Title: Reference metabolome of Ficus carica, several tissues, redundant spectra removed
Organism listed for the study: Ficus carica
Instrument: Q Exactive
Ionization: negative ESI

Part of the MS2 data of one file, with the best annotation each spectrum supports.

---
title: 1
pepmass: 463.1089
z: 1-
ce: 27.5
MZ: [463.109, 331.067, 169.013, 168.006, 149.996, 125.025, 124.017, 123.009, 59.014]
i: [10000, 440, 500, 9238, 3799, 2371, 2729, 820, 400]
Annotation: C18H23O14-; most likely C18H24O14 as [M-H]-. No structure assigned. Likely class: Benzene and substituted derivatives.
Peaks:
59.014: C2H3O2-
124.017: C6H4O3-•
125.025: C6H5O3-
168.006: C7H4O5-•
331.067: C13H15O10-
463.109: precursor

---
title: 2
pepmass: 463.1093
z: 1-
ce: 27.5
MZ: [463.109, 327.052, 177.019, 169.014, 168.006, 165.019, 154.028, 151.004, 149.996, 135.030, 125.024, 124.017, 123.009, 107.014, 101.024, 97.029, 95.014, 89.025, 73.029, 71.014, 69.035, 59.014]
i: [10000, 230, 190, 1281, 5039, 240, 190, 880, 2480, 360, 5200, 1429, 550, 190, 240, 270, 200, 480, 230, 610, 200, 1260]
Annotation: C18H23O14-; most likely C18H24O14 as [M-H]-. No structure assigned. Likely class: Benzene and substituted derivatives.
Peaks:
59.014: C2H3O2-
71.014: C3H3O2-
73.029: C3H5O2-
89.025: C3H5O3-
97.029: C5H5O2-
101.024: C4H5O3-
124.017: C6H4O3-•
125.024: C6H5O3-
135.030: C4H7O5-
165.019: C8H5O4-
168.006: C7H4O5-•
169.014: C7H5O5-
327.052: C17H11O7-
463.109: precursor

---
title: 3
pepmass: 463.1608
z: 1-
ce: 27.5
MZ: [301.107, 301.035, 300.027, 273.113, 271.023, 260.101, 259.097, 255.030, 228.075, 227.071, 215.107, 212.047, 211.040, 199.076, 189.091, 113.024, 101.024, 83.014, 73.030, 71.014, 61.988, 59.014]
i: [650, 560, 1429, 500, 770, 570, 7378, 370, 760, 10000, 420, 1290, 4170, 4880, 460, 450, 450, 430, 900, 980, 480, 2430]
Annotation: C23H27O10-; most likely C23H28O10 as [M-H]-. No structure assigned.
Peaks:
59.014: C2H3O2-
71.014: C3H3O2-
73.030: C3H5O2-
83.014: C4H3O2-
101.024: C4H5O3-
113.024: C5H5O3-
189.091: C12H13O2-
199.076: C13H11O2-
211.040: C13H7O3-
215.107: C14H15O2-
227.071: C14H11O3-
259.097: C15H15O4-
273.113: C16H17O4-
300.027: C15H8O7-•
301.035: C15H9O7-

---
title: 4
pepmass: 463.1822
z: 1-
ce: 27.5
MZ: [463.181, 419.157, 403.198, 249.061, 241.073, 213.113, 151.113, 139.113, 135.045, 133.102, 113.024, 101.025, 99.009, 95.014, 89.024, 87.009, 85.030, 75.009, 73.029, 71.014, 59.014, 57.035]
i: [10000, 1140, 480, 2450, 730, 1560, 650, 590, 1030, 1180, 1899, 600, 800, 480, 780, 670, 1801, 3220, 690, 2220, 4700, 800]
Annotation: Ion formula C20H31O12-; adduct and structure open.
Peaks:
57.035: C3H5O-
59.014: C2H3O2-
71.014: C3H3O2-
73.029: C3H5O2-
75.009: C2H3O3-
85.030: C4H5O2-
87.009: C3H3O3-
89.024: C3H5O3-
95.014: C5H3O2-
99.009: C4H3O3-
101.025: C4H5O3-
113.024: C5H5O3-
133.102: C10H13-
135.045: C8H7O2-
139.113: C9H15O-
151.113: C10H15O-
213.113: C11H17O4-
249.061: C9H13O8-
419.157: C18H27O11- (loss of C2H4O)
463.181: precursor

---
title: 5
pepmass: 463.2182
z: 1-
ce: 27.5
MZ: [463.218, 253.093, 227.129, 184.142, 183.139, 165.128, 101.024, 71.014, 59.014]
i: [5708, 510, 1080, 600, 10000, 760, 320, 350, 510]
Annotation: C21H35O11-; most likely C21H36O11 as [M-H]-. No structure assigned.
Peaks:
59.014: C2H3O2-
165.128: C11H17O-
183.139: C11H19O2-
227.129: C12H19O4-
253.093: C9H17O8-
463.218: precursor

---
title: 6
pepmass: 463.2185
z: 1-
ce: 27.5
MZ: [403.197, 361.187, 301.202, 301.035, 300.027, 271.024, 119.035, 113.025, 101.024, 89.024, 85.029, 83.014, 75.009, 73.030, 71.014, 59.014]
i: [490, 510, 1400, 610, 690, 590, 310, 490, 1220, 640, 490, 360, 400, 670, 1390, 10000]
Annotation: Ion formula C21H35O11-; adduct and structure open. Likely class: Prenol lipids.
Peaks:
59.014: C2H3O2-
71.014: C3H3O2-
73.030: C3H5O2-
75.009: C2H3O3-
85.029: C4H5O2-
89.024: C3H5O3-
101.024: C4H5O3-
113.025: C5H5O3-
301.202: C16H29O5-
361.187: C17H29O8-
403.197: C19H31O9- (loss of C2H4O2)

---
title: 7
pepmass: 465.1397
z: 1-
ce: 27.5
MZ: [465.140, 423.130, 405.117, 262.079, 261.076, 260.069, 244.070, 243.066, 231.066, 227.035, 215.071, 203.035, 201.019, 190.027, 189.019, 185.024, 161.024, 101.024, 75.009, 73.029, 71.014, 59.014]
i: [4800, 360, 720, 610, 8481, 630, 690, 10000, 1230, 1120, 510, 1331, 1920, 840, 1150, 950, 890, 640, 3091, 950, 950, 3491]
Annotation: C22H25O11-; most likely C22H26O11 as [M-H]-. No structure assigned. Likely class: Coumarins and derivatives.
Peaks:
59.014: C2H3O2-
71.014: C3H3O2-
73.029: C3H5O2-
75.009: C2H3O3-
101.024: C4H5O3-
161.024: C9H5O3-
203.035: C11H7O4-
215.071: C13H11O3-
227.035: C13H7O4-
231.066: C13H11O4-
243.066: C14H11O4-
261.076: C14H13O5-
465.140: precursor

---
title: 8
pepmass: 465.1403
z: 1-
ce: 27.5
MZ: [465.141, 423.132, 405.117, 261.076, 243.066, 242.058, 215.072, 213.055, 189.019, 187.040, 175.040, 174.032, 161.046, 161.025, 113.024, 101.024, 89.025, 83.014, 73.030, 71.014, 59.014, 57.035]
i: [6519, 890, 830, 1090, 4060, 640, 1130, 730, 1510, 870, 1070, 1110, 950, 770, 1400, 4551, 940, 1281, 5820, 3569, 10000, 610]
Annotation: C22H25O11-; most likely C22H26O11 as [M-H]-. No structure assigned.
Peaks:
57.035: C3H5O-
59.014: C2H3O2-
71.014: C3H3O2-
73.030: C3H5O2-
83.014: C4H3O2-
89.025: C3H5O3-
101.024: C4H5O3-
113.024: C5H5O3-
161.025: C9H5O3-
161.046: C6H9O5-
174.032: C10H6O3-•
175.040: C10H7O3-
187.040: C11H7O3-
213.055: C13H9O3-
215.072: C13H11O3-
243.066: C14H11O4-
423.132: C20H23O10- (loss of C2H2O)
465.141: precursor

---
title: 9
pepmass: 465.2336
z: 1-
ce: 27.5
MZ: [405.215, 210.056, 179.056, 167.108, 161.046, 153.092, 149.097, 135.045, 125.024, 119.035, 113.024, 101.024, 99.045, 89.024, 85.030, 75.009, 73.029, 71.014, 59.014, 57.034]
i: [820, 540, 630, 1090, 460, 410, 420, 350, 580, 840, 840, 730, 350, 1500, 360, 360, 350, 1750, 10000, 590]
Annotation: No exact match. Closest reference: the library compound, CC(O)C=CC1(O)C(C)C(OC2OC(CO)C(O)C(O)C2O)C(O)CC1(C)C ([M+HCOO]- 451.2185), shifted by +14.0157 (+CH2). (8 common, 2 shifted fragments) Likely C20H36O9, observed as [M+HCOO]-. The formula is firmer than the structure.
Peaks:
59.014: C2H3O2-
71.014: C3H3O2-
73.029: C3H5O2-
85.030: C4H5O2-
89.024: C3H5O3-
101.024: C4H5O3-
113.024: C5H5O3-
119.035: C4H7O4-
161.046: C6H9O5-
179.056: C6H11O6-
405.215: C19H33O9- (loss of C2H4O2)

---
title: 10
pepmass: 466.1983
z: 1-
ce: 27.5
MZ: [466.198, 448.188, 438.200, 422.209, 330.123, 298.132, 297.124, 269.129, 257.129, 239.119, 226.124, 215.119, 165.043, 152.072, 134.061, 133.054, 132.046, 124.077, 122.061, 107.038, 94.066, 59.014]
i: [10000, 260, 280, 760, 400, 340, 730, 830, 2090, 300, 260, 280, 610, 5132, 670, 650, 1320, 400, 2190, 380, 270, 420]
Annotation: C25H28N3O6-; most likely C25H29N3O6 as [M-H]-. No structure assigned.
Peaks:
59.014: C2H3O2-
94.066: C6H8N-
122.061: C7H8NO-
124.077: C7H10NO-
132.046: C8H6NO-
133.054: C8H7NO-•
134.061: C8H8NO-
152.072: C8H10NO2-
165.043: C8H7NO3-•
215.119: C13H15N2O-
226.124: C15H16NO-
239.119: C15H15N2O-
257.129: C15H17N2O2-
269.129: C16H17N2O2-
297.124: C17H17N2O3-
422.209: C24H28N3O4- (loss of CO2)
448.188: C25H26N3O5- (loss of H2O)
466.198: precursor

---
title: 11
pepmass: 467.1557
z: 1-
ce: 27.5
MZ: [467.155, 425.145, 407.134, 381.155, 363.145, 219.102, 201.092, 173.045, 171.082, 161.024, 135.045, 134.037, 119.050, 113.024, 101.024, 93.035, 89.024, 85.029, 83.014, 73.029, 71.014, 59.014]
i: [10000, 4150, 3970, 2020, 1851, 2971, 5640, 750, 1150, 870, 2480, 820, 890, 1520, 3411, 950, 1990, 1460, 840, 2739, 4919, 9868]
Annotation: Ion formula C22H27O11-; adduct and structure open.
Peaks:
59.014: C2H3O2-
71.014: C3H3O2-
73.029: C3H5O2-
83.014: C4H3O2-
85.029: C4H5O2-
89.024: C3H5O3-
93.035: C6H5O-
101.024: C4H5O3-
113.024: C5H5O3-
119.050: C8H7O-
135.045: C8H7O2-
161.024: C9H5O3-
171.082: C12H11O-
173.045: C7H9O5-
201.092: C13H13O2-
219.102: C13H15O3-
363.145: C19H23O7-
381.155: C19H25O8- (loss of C3H2O3)
407.134: C20H23O9- (loss of C2H4O2)
425.145: C20H25O10- (loss of C2H2O)
467.155: precursor

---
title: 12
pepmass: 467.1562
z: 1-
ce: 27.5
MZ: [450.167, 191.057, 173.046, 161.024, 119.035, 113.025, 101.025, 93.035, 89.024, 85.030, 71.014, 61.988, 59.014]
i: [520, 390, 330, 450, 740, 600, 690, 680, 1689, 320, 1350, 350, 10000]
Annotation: C22H27O11-; most likely C22H28O11 as [M-H]-. No structure assigned.
Peaks:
59.014: C2H3O2-
71.014: C3H3O2-
89.024: C3H5O3-
93.035: C6H5O-
101.025: C4H5O3-
113.025: C5H5O3-
119.035: C4H7O4-
161.024: C9H5O3-

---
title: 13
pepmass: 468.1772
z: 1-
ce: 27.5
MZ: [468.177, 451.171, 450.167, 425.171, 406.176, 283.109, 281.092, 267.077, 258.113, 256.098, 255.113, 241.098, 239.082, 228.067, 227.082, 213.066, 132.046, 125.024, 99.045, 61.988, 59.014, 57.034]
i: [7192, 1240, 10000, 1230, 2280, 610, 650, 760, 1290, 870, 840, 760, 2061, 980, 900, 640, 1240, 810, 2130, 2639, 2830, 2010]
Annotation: Ion formula C24H26N3O7-; adduct and structure open.
Peaks:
57.034: C3H5O-
59.014: C2H3O2-
99.045: C5H7O2-
125.024: C6H5O3-
132.046: C8H6NO-
228.067: C13H10NO3-
239.082: C14H11N2O2-
241.098: C14H13N2O2-
255.113: C15H15N2O2-
256.098: C15H14NO3-
267.077: C15H11N2O3-
283.109: C16H15N2O3-
425.171: C23H25N2O6- (loss of HNCO)
450.167: C24H24N3O6- (loss of H2O)
468.177: precursor

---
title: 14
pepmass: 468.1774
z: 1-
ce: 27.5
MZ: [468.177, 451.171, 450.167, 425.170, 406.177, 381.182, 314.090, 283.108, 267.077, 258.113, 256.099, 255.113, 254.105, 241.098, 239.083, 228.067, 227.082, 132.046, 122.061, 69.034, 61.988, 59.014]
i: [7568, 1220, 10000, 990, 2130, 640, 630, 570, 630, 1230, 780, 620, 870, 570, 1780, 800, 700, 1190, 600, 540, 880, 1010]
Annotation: C24H26N3O7-; most likely C24H27N3O7 as [M-H]-. No structure assigned.
Peaks:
59.014: C2H3O2-
69.034: C4H5O-
122.061: C7H8NO-
132.046: C8H6NO-
228.067: C13H10NO3-
239.083: C14H11N2O2-
241.098: C14H13N2O2-
256.099: C15H14NO3-
258.113: C15H16NO3-
267.077: C15H11N2O3-
381.182: C22H25N2O4- (loss of C2HNO3)
406.177: C23H24N3O4- (loss of CH2O3)
450.167: C24H24N3O6- (loss of H2O)
468.177: precursor

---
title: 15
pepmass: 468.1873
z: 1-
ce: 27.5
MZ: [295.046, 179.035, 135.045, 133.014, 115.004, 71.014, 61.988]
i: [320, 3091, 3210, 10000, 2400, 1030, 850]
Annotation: Level 4: C22H31NO10 | [M-H]-.
Peaks:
71.014: C3H3O2-
115.004: C4H3O4-
133.014: C4H5O5-
135.045: C8H7O2-
179.035: C9H7O4-

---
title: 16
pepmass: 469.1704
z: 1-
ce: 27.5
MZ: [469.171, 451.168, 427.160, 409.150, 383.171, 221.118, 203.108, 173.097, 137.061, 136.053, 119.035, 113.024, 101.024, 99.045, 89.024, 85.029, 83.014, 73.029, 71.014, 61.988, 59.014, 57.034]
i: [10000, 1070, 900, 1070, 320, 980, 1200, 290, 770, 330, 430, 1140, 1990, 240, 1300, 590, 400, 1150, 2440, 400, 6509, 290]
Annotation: Ion formula C22H29O11-; adduct and structure open.
Peaks:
57.034: C3H5O-
59.014: C2H3O2-
71.014: C3H3O2-
73.029: C3H5O2-
83.014: C4H3O2-
85.029: C4H5O2-
89.024: C3H5O3-
101.024: C4H5O3-
113.024: C5H5O3-
119.035: C4H7O4-
137.061: C8H9O2-
173.097: C12H13O-
203.108: C13H15O2-
221.118: C13H17O3-
383.171: C19H27O8- (loss of C3H2O3)
409.150: C20H25O9- (loss of C2H4O2)
469.171: precursor

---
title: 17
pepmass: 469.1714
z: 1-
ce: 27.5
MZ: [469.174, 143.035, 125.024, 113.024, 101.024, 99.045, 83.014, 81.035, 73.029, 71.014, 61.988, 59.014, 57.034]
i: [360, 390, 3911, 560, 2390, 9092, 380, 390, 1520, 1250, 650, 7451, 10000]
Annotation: C22H29O11-; most likely C22H30O11 as [M-H]-. No structure assigned. Likely class: Saccharolipids.
Peaks:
57.034: C3H5O-
59.014: C2H3O2-
71.014: C3H3O2-
73.029: C3H5O2-
99.045: C5H7O2-
101.024: C4H5O3-
113.024: C5H5O3-
125.024: C6H5O3-
469.174: precursor

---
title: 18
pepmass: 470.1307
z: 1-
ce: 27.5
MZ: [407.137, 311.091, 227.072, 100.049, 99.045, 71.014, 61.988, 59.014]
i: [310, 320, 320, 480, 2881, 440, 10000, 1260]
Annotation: The ion is best explained as C20H24NO12-.
Peaks:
59.014: C2H3O2-
71.014: C3H3O2-
99.045: C5H7O2-

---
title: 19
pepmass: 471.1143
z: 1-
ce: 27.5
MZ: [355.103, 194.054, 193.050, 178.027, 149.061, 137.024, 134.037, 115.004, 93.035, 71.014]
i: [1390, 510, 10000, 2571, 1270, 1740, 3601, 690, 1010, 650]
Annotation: C20H23O13-; most likely C20H24O13 as [M-H]-. No structure assigned.
Peaks:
71.014: C3H3O2-
93.035: C6H5O-
115.004: C4H3O4-
134.037: C8H6O2-•
137.024: C7H5O3-
149.061: C9H9O2-
178.027: C9H6O4-•
193.050: C10H9O4-
Chance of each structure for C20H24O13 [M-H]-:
COc1cc(C=CC(=O)OC(CC(=O)O)C(=O)O)ccc1OC1OC(CO)C(O)C(O)C1O (in silico) 13%
not listed 87%

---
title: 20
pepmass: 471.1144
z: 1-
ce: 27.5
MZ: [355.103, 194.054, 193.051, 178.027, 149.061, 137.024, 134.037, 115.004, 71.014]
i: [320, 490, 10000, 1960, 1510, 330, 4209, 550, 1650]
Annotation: C20H23O13-; most likely C20H24O13 as [M-H]-. No structure assigned.
Peaks:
71.014: C3H3O2-
115.004: C4H3O4-
134.037: C8H6O2-•
149.061: C9H9O2-
178.027: C9H6O4-•
193.051: C10H9O4-
Chance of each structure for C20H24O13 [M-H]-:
COc1cc(C=CC(=O)OC(CC(=O)O)C(=O)O)ccc1OC1OC(CO)C(O)C(O)C1O (in silico) 13%
not listed 87%

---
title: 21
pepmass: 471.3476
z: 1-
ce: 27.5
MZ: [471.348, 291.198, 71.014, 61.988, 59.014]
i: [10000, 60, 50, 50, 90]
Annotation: Ion formula C30H47O4-; adduct and structure open.
Peaks:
59.014: C2H3O2-
71.014: C3H3O2-
471.348: precursor

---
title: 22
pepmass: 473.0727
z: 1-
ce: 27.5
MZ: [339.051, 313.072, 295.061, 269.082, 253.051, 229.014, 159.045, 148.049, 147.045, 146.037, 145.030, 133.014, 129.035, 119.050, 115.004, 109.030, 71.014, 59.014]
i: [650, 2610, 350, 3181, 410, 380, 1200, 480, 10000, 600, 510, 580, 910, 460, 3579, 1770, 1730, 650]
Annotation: C22H17O12-; most likely C22H18O12 as [M-H]-. No structure assigned.
Peaks:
59.014: C2H3O2-
71.014: C3H3O2-
109.030: C6H5O2-
115.004: C4H3O4-
119.050: C8H7O-
129.035: C9H5O-
133.014: C4H5O5-
145.030: C9H5O2-
147.045: C9H7O2-
159.045: C10H7O2-
253.051: C15H9O4-
269.082: C16H13O4-
313.072: C17H13O6-
339.051: C18H11O7-
Chance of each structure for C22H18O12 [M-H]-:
O=C(O)CC(OC(=O)C1=Cc2cc(O)c(O)cc2C(c2ccc(O)c(O)c2)C1C(=O)O)C(=O)O 9%
O=C(O)CC(OC(=O)C=Cc1ccc(O)c2c1C(C(=O)O)C(c1ccc(O)c(O)c1)O2)C(=O)O (in silico) 4%
not listed 87%

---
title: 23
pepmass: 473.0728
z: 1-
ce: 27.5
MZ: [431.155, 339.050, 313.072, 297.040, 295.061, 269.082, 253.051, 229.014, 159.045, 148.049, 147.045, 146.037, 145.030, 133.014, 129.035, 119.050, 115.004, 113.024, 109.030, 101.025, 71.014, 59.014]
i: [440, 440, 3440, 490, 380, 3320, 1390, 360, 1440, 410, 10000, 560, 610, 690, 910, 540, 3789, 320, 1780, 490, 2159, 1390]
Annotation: C22H17O12-; most likely C22H18O12 as [M-H]-. No structure assigned.
Peaks:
59.014: C2H3O2-
71.014: C3H3O2-
101.025: C4H5O3-
109.030: C6H5O2-
115.004: C4H3O4-
119.050: C8H7O-
129.035: C9H5O-
133.014: C4H5O5-
145.030: C9H5O2-
147.045: C9H7O2-
159.045: C10H7O2-
253.051: C15H9O4-
269.082: C16H13O4-
313.072: C17H13O6-
Chance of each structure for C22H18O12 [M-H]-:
O=C(O)CC(OC(=O)C1=Cc2cc(O)c(O)cc2C(c2ccc(O)c(O)c2)C1C(=O)O)C(=O)O 9%
O=C(O)CC(OC(=O)C=Cc1ccc(O)c2c1C(C(=O)O)C(c1ccc(O)c(O)c1)O2)C(=O)O (in silico) 4%
not listed 87%

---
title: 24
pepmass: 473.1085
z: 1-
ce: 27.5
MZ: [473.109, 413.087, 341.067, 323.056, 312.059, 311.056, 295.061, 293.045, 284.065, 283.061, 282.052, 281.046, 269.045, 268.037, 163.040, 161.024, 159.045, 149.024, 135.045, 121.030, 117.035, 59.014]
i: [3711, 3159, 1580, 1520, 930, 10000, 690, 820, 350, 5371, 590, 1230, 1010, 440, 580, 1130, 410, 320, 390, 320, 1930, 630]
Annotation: Ion formula C23H21O11-; adduct and structure open. Likely class: Flavonoids.
Peaks:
59.014: C2H3O2-
117.035: C8H5O-
159.045: C10H7O2-
161.024: C9H5O3-
163.040: C9H7O3-
269.045: C15H9O5-
281.046: C16H9O5-
283.061: C16H11O5-
295.061: C17H11O5-
311.056: C17H11O6-
323.056: C18H11O6-
341.067: C18H13O7-
413.087: C21H17O9- (loss of C2H4O2)
473.109: precursor

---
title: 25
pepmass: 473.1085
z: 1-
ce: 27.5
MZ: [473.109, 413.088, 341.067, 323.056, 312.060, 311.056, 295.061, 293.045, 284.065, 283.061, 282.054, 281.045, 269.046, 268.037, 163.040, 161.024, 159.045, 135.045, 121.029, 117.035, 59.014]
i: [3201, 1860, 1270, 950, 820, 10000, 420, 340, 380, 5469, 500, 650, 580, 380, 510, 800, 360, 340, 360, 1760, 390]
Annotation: Ion formula C23H21O11-; adduct and structure open. Likely class: Flavonoids.
Peaks:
117.035: C8H5O-
161.024: C9H5O3-
163.040: C9H7O3-
269.046: C15H9O5-
281.045: C16H9O5-
283.061: C16H11O5-
311.056: C17H11O6-
323.056: C18H11O6-
341.067: C18H13O7-
413.088: C21H17O9- (loss of C2H4O2)
473.109: precursor
